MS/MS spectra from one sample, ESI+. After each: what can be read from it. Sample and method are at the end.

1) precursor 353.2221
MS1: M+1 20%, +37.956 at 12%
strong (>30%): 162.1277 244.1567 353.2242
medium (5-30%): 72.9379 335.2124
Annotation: Ion formula C22H29N2O2+; adduct and structure open. Likely class: Oxazinanes. (p = 1.00). RT = 1.7 min Collision energy 23.
Peaks: 162.1277 C11H16N+; 244.1567 C15H20N2O+•; 335.2124 C22H27N2O+ (loss of H2O); 353.2242 precursor

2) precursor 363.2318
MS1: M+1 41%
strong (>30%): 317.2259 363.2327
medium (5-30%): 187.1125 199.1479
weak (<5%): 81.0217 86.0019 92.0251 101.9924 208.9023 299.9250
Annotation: Ion formula C25H31O2+; adduct and structure open. (p = 0.99). RT = 2.6 min Collision energy 23.
Peaks: 187.1125 C13H15O+; 199.1479 C15H19+; 317.2259 C24H29+ (loss of CH2O2); 363.2327 precursor

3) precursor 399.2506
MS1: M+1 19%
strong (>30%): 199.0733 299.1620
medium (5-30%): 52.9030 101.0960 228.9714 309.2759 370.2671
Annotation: [M+H]+ of C18H39O7P: Tri(butoxyethyl)phosphate, CCCCOCCOP(=O)(OCCOCCCC)OCCOCCCC. Likely class: Organic phosphoric acids and derivatives. (p = 0.90). RT = 3.2 min Collision energy 23.
Candidates for C18H39O7P [M+H]+, with the chance of each: 0.90 Tri(butoxyethyl)phosphate, CCCCOCCOP(=O)(OCCOCCCC)OCCOCCCC; 0.10 none of these
Peaks: 101.0960 C6H13O+ (*CCOCCCC); 199.0733 C6H16O5P+; 299.1620 C12H28O6P+ (*OP(=O)(OCCOCCCC)OCCOCCCC)

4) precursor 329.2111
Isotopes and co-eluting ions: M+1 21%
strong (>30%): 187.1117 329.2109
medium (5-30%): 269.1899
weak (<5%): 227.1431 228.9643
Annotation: C21H29O3+; most likely C21H28O3 as [M+H]+. No structure assigned. Likely class: Prenol lipids. (p = 0.97). RT = 4.0 min Collision energy 23.
Candidates for C21H28O3 [M+H]+, with the chance of each: 0.49 methyl 7-oxodehydroabietate, COC(=O)C1(C)CCCC2(C)c3ccc(C(C)C)cc3C(=O)CC12; 0.14 COC(=O)C1(C)CCCC2(C)c3cc(O)c(C(C)C)cc3C=CC12; 0.06 C=C(C)c1cc(O)cc2c1CCC1C(C)(C(=O)OC)CCCC21C; 0.31 none of these
Peaks: 187.1117 C13H15O+; 269.1899 C19H25O+ (loss of C2H4O2); 329.2109 precursor

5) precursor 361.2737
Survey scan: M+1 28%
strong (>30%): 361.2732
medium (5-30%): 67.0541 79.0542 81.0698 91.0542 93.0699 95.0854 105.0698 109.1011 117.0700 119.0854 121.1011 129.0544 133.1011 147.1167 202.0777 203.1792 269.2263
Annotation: Ion formula C23H37O3+; adduct and structure open. (p = 1.00). RT = 4.2 min Collision energy 23.
Peaks: 67.0541 C5H7+; 79.0542 C6H7+; 81.0698 C6H9+; 91.0542 C7H7+; 93.0699 C7H9+; 95.0854 C7H11+; 105.0698 C8H9+; 109.1011 C8H13+; 117.0700 C9H9+; 119.0854 C9H11+; 121.1011 C9H13+; 129.0544 C6H9O3+; 133.1011 C10H13+; 147.1167 C11H15+; 203.1792 C15H23+; 269.2263 C20H29+ (loss of C3H8O3); 361.2732 precursor

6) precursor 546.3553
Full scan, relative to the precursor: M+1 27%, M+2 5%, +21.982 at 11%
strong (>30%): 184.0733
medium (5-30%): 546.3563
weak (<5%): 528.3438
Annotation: Ion formula C28H53NO7P+; adduct and structure open. Likely class: Glycerophospholipids. (p = 0.99). RT = 4.5 min Collision energy 23.
Peaks: 184.0733 C5H15NO4P+; 546.3563 precursor

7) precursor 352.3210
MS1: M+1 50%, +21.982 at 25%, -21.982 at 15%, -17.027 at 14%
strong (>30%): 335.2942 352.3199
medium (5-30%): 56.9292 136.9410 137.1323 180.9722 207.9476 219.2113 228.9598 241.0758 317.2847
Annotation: Ion formula C22H42NO2+; adduct and structure open. (p = 0.99). RT = 4.6 min Collision energy 23.
Peaks: 137.1323 C10H17+; 219.2113 C16H27+; 317.2847 C22H37O+ (loss of H2O + NH3); 335.2942 C22H39O2+ (loss of NH3); 352.3199 precursor

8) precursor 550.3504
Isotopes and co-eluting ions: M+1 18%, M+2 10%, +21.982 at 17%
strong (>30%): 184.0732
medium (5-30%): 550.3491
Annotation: Ion formula C27H53NO8P+; adduct and structure open. Likely class: Glycerophospholipids. (p = 0.95). RT = 4.7 min Collision energy 23.
Candidates, with the chance of each: 0.10 CCCCCCCCC=CCCCCCCCC(=O)OCC(COP(=O)(O)OCC[N+](C)(C)C)OC=O as [M+H]+; 0.07 CCCCCCCCC=CCCCCCCCC(=O)OC(COC=O)COP(=O)(O)OCC[N+](C)(C)C as [M]+; 0.83 none of these
Peaks: 184.0732 C5H15NO4P+; 550.3491 precursor

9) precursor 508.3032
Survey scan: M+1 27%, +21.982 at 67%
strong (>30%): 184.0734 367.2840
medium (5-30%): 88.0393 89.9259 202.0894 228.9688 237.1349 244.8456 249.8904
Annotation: Ion formula C24H47NO8P+; adduct and structure open. Likely class: Glycerophospholipids. (p = 0.97). RT = 4.7 min Collision energy 23.
Peaks: 88.0393 C3H6NO2+; 184.0734 C5H15NO4P+; 237.1349 C13H19NO3+•; 367.2840 C22H39O4+

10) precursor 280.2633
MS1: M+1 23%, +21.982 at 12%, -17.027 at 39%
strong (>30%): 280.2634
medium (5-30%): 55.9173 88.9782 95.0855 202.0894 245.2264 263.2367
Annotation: Ion formula C18H34NO+; adduct and structure open. Likely class: Fatty Acyls. (p = 1.00). RT = 4.8 min Collision energy 23.
Peaks: 95.0855 C7H11+; 245.2264 C18H29+ (loss of H2O + NH3); 263.2367 C18H31O+ (loss of NH3); 280.2634 precursor

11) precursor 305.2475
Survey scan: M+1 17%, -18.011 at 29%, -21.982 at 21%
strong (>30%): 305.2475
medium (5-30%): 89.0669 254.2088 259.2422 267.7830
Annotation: Ion formula C20H33O2+; adduct and structure open. (p = 0.92). RT = 4.9 min Collision energy 23.
Candidates for C20H32O2 [M+H]+, with the chance of each: 0.26 CC(C)C1CCC2(C)C(CCC3C4(C)CCCC32OC4=O)C1; 0.08 CCC1(C)CCC2(C)C(CCC3C4(C)CCCC32OC4=O)C1; 0.06 8-Abietenic acid, CC(C)C1CCC2=C(CCC3C(C)(C(=O)O)CCCC23C)C1; 0.60 none of these
Peaks: 259.2422 C19H31+ (loss of CH2O2); 305.2475 precursor

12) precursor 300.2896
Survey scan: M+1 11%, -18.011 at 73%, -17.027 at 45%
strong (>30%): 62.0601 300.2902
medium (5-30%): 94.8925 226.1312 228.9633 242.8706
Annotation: Lipid: NAE 16:0 (C18H37NO2, [M+H]+). RT = 4.9 min Collision energy 23.
Peaks: 62.0601 C2H8NO+; 300.2902 precursor

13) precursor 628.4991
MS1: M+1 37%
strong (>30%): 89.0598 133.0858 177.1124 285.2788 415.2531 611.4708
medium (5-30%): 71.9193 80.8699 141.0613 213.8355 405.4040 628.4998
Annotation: C32H70NO10+; most likely C32H66O10 as [M+NH4]+. No structure assigned. Likely class: Organooxygen compounds. (p = 0.91). RT = 4.9 min Collision energy 23.
Candidates for C32H66O10 [M+NH4]+, with the chance of each: 0.47 CCCCCCCCCCCCCCOCCOCCOCCOCCOCCOCCOCCOCCOCCO; 0.53 none of these
Peaks: 89.0598 C4H9O2+; 133.0858 C6H13O3+; 177.1124 C8H17O4+; 285.2788 C18H37O2+; 415.2531 C18H39O10+; 611.4708 C32H67O10+ (loss of NH3); 628.4998 precursor

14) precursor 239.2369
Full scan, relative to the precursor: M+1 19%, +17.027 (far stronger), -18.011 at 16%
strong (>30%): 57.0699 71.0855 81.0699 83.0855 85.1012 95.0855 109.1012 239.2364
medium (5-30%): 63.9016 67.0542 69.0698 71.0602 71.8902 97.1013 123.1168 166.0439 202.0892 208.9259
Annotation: Ion formula C16H31O+; adduct and structure open. Likely class: Fatty Acyls. (p = 1.00). RT = 5.2 min Collision energy 23.
Peaks: 57.0699 C4H9+; 67.0542 C5H7+; 69.0698 C5H9+; 71.0855 C5H11+; 81.0699 C6H9+; 83.0855 C6H11+; 85.1012 C6H13+; 95.0855 C7H11+; 97.1013 C7H13+; 109.1012 C8H13+; 123.1168 C9H15+; 239.2364 precursor

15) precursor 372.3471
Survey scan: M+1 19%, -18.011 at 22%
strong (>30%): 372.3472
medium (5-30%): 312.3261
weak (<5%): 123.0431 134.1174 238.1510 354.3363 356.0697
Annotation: C22H46NO3+; most likely C22H45NO3 as [M+H]+. No structure assigned. (p = 0.89). RT = 5.2 min Collision energy 23.
Peaks: 134.1174 C6H16NO2+; 312.3261 C20H42NO+ (loss of C2H4O2); 354.3363 C22H44NO2+ (loss of H2O); 372.3472 precursor

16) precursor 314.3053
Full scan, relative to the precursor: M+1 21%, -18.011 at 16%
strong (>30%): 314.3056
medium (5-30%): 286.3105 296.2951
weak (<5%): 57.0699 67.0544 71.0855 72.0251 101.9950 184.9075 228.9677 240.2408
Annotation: C19H40NO2+; most likely C19H39NO2 as [M+H]+. No structure assigned. (p = 0.81). RT = 5.2 min Collision energy 23.
Peaks: 57.0699 C4H9+; 71.0855 C5H11+; 286.3105 C18H40NO+ (loss of CO); 296.2951 C19H38NO+ (loss of H2O); 314.3056 precursor

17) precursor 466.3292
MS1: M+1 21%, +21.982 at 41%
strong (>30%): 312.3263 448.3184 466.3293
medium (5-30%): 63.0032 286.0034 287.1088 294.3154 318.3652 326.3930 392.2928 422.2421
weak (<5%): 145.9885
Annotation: C23H49NO6P+; most likely C23H48NO6P as [M+H]+. No structure assigned. Likely class: Glycerophospholipids. (p = 0.94). RT = 5.4 min Collision energy 23.
Peaks: 294.3154 C20H40N+; 312.3263 C20H42NO+; 392.2928 C20H43NO4P+ (loss of C3H6O2); 448.3184 C23H47NO5P+ (loss of H2O); 466.3293 precursor

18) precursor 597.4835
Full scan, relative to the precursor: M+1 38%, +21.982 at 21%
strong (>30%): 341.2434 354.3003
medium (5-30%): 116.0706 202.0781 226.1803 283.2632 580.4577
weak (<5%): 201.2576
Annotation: C34H65N2O6+ fits the precursor and fragments; [M+NH4]+ of C34H61NO6. Structure not assigned. RT = 5.5 min Collision energy 23.
Peaks: 116.0706 C5H10NO2+; 202.0781 C16H10+•; 226.1803 C13H24NO2+; 283.2632 C18H35O2+; 341.2434 C18H33N2O4+; 354.3003 C21H40NO3+; 580.4577 C34H62NO6+ (loss of NH3)

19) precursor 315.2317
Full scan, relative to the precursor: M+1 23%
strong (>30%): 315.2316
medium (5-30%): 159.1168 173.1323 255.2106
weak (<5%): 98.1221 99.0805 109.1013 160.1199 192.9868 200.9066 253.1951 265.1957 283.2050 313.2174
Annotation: Ion formula C21H31O2+; adduct and structure open. Likely class: Prenol lipids. (p = 1.00). RT = 5.5 min Collision energy 23.
Peaks: 99.0805 C6H11O+; 109.1013 C8H13+; 159.1168 C12H15+; 173.1323 C13H17+; 253.1951 C19H25+ (loss of C2H6O2); 255.2106 C19H27+ (loss of C2H4O2); 265.1957 C20H25+ (loss of CH6O2); 283.2050 C20H27O+ (loss of CH4O); 315.2316 precursor

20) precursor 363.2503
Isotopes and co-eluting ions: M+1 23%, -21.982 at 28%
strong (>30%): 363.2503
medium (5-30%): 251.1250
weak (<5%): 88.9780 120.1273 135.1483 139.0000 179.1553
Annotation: Ion formula C20H36NaO4+; adduct and structure open. Likely class: Fatty Acyls. (p = 0.99). RT = 5.5 min Collision energy 23.
Candidates for C20H36O4 [M+Na]+, with the chance of each: 0.22 Bis(2-ethylhexyl), CCCCC(CC)COC(=O)C=CC(=O)OCC(CC)CCCC; 0.04 dioctan-2-yl (Z)-but-2-enedioate, CCCCCCC(C)OC(=O)C=CC(=O)OC(C)CCCCCC; 0.74 none of these
Peaks: 139.0000 C4H4NaO4+; 251.1250 C12H20NaO4+; 363.2503 precursor

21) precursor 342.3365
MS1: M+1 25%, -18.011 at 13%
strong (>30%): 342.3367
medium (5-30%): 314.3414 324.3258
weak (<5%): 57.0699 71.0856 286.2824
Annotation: C21H44NO2+; most likely C21H43NO2 as [M+H]+. No structure assigned. (p = 0.89). RT = 5.7 min Collision energy 23.
Peaks: 57.0699 C4H9+; 71.0856 C5H11+; 314.3414 C20H44NO+ (loss of CO); 324.3258 C21H42NO+ (loss of H2O); 342.3367 precursor

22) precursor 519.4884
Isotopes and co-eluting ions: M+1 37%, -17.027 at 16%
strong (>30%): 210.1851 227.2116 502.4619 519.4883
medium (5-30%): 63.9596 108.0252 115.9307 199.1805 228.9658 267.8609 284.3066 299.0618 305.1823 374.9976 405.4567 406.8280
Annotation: Ion formula C33H63N2O2+; adduct and structure open. (p = 0.97). RT = 5.7 min Collision energy 23.
Peaks: 199.1805 C11H23N2O+; 210.1851 C13H24NO+; 227.2116 C13H27N2O+; 502.4619 C33H60NO2+ (loss of NH3); 519.4883 precursor

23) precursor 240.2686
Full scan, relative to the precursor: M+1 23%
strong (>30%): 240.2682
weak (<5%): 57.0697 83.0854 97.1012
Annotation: Ion formula C16H34N+; adduct and structure open. (p = 0.99). RT = 5.7 min Collision energy 23.
Peaks: 57.0697 C4H9+; 83.0854 C6H11+; 97.1012 C7H13+; 240.2682 precursor

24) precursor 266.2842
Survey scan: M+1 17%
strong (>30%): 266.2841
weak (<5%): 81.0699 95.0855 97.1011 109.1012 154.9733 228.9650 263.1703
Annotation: Ion formula C18H36N+; adduct and structure open. (p = 1.00). RT = 5.8 min Collision energy 23.
Peaks: 81.0699 C6H9+; 95.0855 C7H11+; 97.1011 C7H13+; 109.1012 C8H13+; 266.2841 precursor

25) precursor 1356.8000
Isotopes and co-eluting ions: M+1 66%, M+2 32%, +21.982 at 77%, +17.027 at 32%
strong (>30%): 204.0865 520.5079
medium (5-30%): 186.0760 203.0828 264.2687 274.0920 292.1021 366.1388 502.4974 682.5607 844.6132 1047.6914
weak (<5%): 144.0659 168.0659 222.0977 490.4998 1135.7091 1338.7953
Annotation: C65H118N3O26+; most likely C65H117N3O26 as [M+H]+. No structure assigned. Likely class: Sphingolipids. (p = 0.99). RT = 5.9 min Collision energy 23.
Candidates for C65H117N3O26 [M+H]+, with the chance of each: 0.47 GM2 d18:1/16:0, CCCCCCCCCCCCCC=CC(O)C(COC1OC(CO)C(OC2OC(CO)C(OC3OC(CO)C(O)C(O)C3NC(C)=O)C(OC3(C(=O)O)CC(O)C(NC(C)=O)C(C(O)C(O)CO)O3)C2O)C(O)C1O)NC(=O)CCCCCCCCCCCCCCC; 0.04 GM2 d20:1/14:0, CCCCCCCCCCCCCCCC=CC(O)C(COC1OC(CO)C(OC2OC(CO)C(OC3OC(CO)C(O)C(O)C3NC(C)=O)C(OC3(C(=O)O)CC(O)C(NC(C)=O)C(C(O)C(O)CO)O3)C2O)C(O)C1O)NC(=O)CCCCCCCCCCCCC; 0.04 CCCCCCCCCCCCCC=CC(O)C(COC1OC(CO)C(OC2OC(CO)C(OC3OC(COC4(C(=O)O)CC(O)C(NC(C)=O)C(C(O)C(O)CO)O4)C(O)C(O)C3NC(C)=O)C(O)C2O)C(O)C1O)NC(=O)CCCCCCCCCCCCCCC; 0.45 none of these
Peaks: 144.0659 C6H10NO3+; 186.0760 C8H12NO4+; 204.0865 C8H14NO5+; 264.2687 C18H34N+; 274.0920 C11H16NO7+; 292.1021 C11H18NO8+; 366.1388 C14H24NO10+; 502.4974 C34H64NO+; 844.6132 C46H86NO12+; 1047.6914 C54H99N2O17+

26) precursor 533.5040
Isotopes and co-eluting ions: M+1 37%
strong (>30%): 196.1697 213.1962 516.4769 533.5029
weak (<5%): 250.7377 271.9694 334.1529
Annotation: Ion formula probably C34H65N2O2+. (p = 0.51). RT = 6.0 min Collision energy 23.
Peaks: 196.1697 C12H22NO+; 213.1962 C12H25N2O+; 516.4769 C34H62NO2+ (loss of NH3); 533.5029 precursor

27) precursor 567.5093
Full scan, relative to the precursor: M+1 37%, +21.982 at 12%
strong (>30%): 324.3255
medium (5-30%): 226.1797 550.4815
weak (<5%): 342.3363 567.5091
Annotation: Ion formula probably C34H67N2O4+. (p = 0.77). RT = 6.0 min Collision energy 23.
Peaks: 226.1797 C13H24NO2+; 324.3255 C21H42NO+; 550.4815 C34H64NO4+ (loss of NH3); 567.5091 precursor

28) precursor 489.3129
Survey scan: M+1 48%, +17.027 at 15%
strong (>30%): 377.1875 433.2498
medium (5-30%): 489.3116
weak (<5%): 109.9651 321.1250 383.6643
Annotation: C29H46O4P+; most likely C29H45O4P as [M+H]+. No structure assigned. (p = 0.90). RT = 6.0 min Collision energy 23.
Candidates for C29H45O4P [M+H]+, with the chance of each: 0.28 bis(2,4-ditert-butylphenyl) methyl phosphate, COP(=O)(Oc1ccc(C(C)(C)C)cc1C(C)(C)C)Oc1ccc(C(C)(C)C)cc1C(C)(C)C; 0.72 none of these
Peaks: 377.1875 C21H30O4P+; 433.2498 C25H38O4P+ (loss of C4H8); 489.3116 precursor

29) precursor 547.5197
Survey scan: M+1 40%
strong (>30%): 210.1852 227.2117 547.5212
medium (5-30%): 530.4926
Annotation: Ion formula probably C35H67N2O2+. (p = 0.64). RT = 6.0 min Collision energy 23.
Peaks: 210.1852 C13H24NO+; 227.2117 C13H27N2O+; 530.4926 C35H64NO2+ (loss of NH3); 547.5212 precursor

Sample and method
Species: Homo sapiens
Mass spectrometer: Thermo Orbitrap Exploris 240
Material: cultured fibroblast cells
Strain: HFF-hTERT fibroblasts
Treatment: HCMV infection (TB40/E-GFP)
Time: 48 hours post infection
Title: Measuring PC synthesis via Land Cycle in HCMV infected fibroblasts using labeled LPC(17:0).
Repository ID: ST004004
